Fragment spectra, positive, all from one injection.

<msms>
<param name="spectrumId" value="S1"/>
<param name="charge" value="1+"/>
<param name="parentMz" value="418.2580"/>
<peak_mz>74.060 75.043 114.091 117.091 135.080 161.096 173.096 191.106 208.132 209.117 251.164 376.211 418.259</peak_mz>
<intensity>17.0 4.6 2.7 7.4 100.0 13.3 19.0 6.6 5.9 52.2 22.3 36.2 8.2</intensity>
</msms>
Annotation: Composition C24H36NO5+; not identified further. Confidence 1.00. It comes off at 10.6 min.

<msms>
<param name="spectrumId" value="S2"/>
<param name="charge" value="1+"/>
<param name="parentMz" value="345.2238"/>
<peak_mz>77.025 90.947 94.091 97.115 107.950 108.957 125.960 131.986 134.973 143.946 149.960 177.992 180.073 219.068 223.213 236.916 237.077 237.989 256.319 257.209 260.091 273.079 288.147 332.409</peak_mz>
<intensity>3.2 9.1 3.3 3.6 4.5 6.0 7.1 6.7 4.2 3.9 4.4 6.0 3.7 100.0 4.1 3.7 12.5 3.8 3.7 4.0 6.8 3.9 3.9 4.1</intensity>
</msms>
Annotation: No confident match or formula. It comes off at 10.8 min.

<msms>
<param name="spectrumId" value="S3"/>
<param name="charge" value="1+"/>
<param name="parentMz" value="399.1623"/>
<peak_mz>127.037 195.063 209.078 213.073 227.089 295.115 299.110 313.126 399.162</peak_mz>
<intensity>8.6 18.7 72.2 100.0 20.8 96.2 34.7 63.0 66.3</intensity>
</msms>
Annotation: C17H28NaO9+; most likely C17H28O9 as [M+Na]+. No structure assigned. Confidence 1.00. It comes off at 10.8 min.
Ranked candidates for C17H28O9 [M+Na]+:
COC(=O)CC(C)OC(=O)CC(C)OC(=O)CC(C)OC(=O)CC(C)O (in silico) (0.20)
none of these (0.80)

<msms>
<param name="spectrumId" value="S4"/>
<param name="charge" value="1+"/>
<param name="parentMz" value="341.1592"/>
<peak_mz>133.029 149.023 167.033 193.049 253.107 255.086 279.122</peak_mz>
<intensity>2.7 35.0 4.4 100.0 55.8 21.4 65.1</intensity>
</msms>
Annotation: C17H25O7+; most likely C17H24O7 as [M+H]+. No structure assigned. Likely class: Benzene and substituted derivatives. Confidence 0.96. It comes off at 10.8 min.

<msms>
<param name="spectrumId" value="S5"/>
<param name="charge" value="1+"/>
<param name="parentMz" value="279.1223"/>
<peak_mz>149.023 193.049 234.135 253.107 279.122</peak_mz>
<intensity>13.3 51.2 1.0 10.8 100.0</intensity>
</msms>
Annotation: Composition C15H19O5+; not identified further. Confidence 0.99. It comes off at 10.9 min.

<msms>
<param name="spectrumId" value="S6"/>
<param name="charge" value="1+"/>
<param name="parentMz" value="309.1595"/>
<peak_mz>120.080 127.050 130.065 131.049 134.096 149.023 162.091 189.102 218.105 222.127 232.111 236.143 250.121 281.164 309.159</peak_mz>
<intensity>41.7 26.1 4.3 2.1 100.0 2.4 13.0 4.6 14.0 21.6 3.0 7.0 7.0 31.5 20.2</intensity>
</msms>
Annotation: C19H21N2O2+; most likely C19H20N2O2 as [M+H]+. No structure assigned. Likely class: Carboxylic acids and derivatives. Confidence 0.99. It comes off at 11.0 min.
Ranked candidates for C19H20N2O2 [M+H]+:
3,6-dibenzyl-1-methylpiperazine-2,5-dione, CN1C(=O)C(Cc2ccccc2)NC(=O)C1Cc1ccccc1 (in silico) (0.16)
CN1C(=O)C2CC3C=CC=CC3N2C(=O)C1Cc1ccccc1 (in silico) (0.03)
none of these (0.81)

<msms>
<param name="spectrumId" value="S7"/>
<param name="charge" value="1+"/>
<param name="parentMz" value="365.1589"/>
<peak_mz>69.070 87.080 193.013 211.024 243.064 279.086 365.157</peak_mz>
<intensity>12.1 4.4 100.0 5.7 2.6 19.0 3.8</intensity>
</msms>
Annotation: Tentative composition C19H25O7+. Confidence 0.83. It comes off at 11.0 min.

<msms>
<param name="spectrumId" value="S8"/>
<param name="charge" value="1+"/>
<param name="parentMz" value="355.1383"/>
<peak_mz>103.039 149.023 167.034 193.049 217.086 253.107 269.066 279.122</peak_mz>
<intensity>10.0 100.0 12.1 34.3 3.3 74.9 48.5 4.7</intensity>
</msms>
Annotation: C17H23O8+; most likely C17H22O8 as [M+H]+. No structure assigned. Confidence 0.89. It comes off at 11.1 min.

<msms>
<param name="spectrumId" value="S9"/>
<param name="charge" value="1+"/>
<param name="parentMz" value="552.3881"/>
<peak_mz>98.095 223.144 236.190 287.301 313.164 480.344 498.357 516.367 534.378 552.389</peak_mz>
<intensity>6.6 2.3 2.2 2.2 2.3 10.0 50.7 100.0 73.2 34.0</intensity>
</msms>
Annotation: Composition C31H54NO7+; not identified further. Confidence 0.99. It comes off at 11.1 min.

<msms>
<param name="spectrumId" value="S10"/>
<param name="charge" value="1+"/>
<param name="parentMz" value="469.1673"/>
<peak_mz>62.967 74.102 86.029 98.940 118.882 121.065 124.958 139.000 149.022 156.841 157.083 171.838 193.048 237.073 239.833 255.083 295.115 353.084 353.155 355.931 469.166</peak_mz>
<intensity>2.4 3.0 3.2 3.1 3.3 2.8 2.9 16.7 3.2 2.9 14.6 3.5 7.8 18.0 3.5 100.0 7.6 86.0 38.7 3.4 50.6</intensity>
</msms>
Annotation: C20H30NaO11+; most likely C20H30O11 as [M+Na]+. No structure assigned. Confidence 0.94. It comes off at 11.3 min.

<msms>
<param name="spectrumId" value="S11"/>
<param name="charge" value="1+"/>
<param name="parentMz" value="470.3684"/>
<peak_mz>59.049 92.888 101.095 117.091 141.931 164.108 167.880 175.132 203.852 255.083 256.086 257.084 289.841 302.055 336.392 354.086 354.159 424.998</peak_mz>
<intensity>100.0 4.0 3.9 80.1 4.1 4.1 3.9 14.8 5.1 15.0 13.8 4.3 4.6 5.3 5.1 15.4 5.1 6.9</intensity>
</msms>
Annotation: C23H52NO8+; most likely C23H48O8 as [M+NH4]+. No structure assigned. Confidence 0.92. It comes off at 11.4 min.
Ranked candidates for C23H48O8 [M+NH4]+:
CCOC(C)COC(C)COC(C)COC(C)COC(C)COC(C)COC(C)CO (0.24)
CCOCC(C)OCC(C)OCC(C)OCC(C)OCC(C)OCC(C)OCC(C)O (0.15)
none of these (0.61)

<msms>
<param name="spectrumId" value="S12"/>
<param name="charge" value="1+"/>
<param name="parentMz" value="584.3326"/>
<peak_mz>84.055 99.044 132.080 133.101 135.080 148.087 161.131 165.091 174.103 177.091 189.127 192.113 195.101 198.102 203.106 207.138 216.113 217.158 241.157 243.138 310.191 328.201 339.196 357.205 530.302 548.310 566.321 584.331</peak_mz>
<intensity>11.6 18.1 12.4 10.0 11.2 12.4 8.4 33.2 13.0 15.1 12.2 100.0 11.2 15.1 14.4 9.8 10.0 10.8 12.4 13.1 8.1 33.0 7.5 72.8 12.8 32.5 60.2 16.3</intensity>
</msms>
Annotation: Composition C32H46N3O7+; not identified further. Confidence 0.93. It comes off at 11.4 min.
Ranked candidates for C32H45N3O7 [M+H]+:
CCNC(CCC1=CCNC(N)=C1)COc1cc(C2CC(O)CC(CCc3ccc(O)c(OC)c3)O2)cc(OC)c1O (0.10)
none of these (0.90)

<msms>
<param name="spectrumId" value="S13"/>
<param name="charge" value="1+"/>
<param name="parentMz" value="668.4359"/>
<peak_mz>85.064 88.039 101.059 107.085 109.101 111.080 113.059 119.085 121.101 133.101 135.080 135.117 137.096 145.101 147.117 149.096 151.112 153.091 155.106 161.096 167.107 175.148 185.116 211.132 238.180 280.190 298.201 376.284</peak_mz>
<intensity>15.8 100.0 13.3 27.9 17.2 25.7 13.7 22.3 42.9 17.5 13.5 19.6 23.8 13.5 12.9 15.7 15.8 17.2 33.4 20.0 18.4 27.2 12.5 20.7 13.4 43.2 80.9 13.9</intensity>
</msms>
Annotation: Tentative composition C36H62NO10+. Confidence 0.85. It comes off at 11.5 min.

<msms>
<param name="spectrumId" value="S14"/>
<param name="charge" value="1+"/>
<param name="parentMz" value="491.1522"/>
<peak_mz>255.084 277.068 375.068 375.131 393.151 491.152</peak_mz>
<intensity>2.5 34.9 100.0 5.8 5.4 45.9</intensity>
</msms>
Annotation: C22H28NaO11+; most likely C22H28O11 as [M+Na]+. No structure assigned. Confidence 0.97. It comes off at 11.5 min.

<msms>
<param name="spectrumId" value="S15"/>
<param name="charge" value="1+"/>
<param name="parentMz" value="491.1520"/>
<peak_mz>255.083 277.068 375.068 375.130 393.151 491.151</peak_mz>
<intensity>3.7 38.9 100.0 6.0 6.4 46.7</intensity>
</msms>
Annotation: C22H28NaO11+; most likely C22H28O11 as [M+Na]+. No structure assigned. Confidence 0.97. It comes off at 11.5 min.

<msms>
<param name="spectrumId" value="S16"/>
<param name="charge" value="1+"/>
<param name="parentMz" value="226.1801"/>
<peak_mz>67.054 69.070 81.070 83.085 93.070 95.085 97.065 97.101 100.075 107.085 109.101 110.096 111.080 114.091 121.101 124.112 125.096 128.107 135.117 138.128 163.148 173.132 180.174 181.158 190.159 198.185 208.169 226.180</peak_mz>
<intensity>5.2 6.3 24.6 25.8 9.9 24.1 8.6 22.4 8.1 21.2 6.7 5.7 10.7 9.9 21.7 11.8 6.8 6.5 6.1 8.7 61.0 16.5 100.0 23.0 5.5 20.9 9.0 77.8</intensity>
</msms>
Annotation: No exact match. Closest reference: Brassylic acid, O=C(O)CCCCCCCCCCCC(=O)O ([M+H-H2O]+ 227.1642), shifted by -0.9840 (+HN -O). Ion formula C13H24NO2+. The scaffold is a hypothesis. It comes off at 11.8 min.

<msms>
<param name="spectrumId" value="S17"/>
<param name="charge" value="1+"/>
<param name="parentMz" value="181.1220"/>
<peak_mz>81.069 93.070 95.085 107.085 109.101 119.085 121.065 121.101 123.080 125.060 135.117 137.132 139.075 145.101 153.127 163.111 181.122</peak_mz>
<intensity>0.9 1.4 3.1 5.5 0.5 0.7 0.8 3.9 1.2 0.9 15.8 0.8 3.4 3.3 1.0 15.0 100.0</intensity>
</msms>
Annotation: Level 2: Dihydroactinidiolide | C11H16O2 | [M+H]+ | CC12CCCC(C)(C)C1=CC(=O)O2. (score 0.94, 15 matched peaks). It comes off at 11.8 min.

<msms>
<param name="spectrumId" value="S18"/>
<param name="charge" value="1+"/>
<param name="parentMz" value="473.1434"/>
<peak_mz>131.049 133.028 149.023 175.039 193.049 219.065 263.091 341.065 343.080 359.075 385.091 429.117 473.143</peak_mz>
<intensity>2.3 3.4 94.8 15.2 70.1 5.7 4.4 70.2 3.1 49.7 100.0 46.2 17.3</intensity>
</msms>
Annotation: Composition C24H25O10+; not identified further. Confidence 0.96. It comes off at 11.9 min.

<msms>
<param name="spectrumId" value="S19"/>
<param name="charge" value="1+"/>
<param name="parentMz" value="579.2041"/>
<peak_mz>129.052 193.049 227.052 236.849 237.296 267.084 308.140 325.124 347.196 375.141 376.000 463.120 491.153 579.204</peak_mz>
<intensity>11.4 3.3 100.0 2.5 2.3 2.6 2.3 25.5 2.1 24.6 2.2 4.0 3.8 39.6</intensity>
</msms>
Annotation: C26H36NaO13+; most likely C26H36O13 as [M+Na]+. No structure assigned. Confidence 0.97. It comes off at 12.0 min.

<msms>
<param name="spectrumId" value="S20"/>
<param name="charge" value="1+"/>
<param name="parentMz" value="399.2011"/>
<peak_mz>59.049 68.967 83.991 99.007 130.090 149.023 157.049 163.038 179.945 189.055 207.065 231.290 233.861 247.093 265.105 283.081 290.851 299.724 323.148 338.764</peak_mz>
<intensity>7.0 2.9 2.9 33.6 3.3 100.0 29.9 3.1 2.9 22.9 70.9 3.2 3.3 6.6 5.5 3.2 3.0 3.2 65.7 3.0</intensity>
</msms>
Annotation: C20H31O8+; most likely C20H30O8 as [M+H]+. No structure assigned. Confidence 0.94. It comes off at 12.0 min.
Ranked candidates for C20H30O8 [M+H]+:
bis[2-(2-hydroxypropoxy)propyl] benzene-1,4-dicarboxylate, CC(O)COC(C)COC(=O)c1ccc(C(=O)OCC(C)OCC(C)O)cc1 (0.31)
CC(O)COCC(C)OC(=O)c1ccc(C(=O)OC(C)COCC(C)O)cc1 (0.12)
bis[3-(3-hydroxypropoxy)propyl] benzene-1,4-dicarboxylate, O=C(OCCCOCCCO)c1ccc(C(=O)OCCCOCCCO)cc1 (0.04)
none of these (0.53)

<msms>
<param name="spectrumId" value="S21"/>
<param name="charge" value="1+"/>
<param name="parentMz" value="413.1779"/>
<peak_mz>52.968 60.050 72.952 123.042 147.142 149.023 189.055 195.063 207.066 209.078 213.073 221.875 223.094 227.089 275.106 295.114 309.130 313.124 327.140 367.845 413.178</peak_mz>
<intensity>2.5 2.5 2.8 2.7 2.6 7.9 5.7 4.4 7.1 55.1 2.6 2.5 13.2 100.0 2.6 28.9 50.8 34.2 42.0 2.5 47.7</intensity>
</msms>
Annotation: C18H30NaO9+; most likely C18H30O9 as [M+Na]+. No structure assigned. Confidence 0.97. It comes off at 12.1 min.

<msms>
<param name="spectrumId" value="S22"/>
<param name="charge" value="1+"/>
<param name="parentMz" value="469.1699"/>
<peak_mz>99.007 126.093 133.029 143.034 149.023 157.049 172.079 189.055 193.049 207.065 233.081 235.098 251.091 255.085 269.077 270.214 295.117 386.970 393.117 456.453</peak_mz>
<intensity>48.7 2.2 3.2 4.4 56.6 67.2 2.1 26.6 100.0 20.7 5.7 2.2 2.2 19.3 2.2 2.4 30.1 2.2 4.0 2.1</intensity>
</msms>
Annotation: C22H29O11+; most likely C22H28O11 as [M+H]+. No structure assigned. Confidence 0.85. It comes off at 12.2 min.

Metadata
Source given for the study: environmental samples
Instrument: Q Exactive
Study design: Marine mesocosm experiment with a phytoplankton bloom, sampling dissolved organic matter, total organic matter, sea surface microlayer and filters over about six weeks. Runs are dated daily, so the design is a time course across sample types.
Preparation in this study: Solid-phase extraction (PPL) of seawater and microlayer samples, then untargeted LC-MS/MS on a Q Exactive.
Material: sea surface microlayer
Extract: solid-phase extraction (PPL)
Setting: seaspray mesocosm
Data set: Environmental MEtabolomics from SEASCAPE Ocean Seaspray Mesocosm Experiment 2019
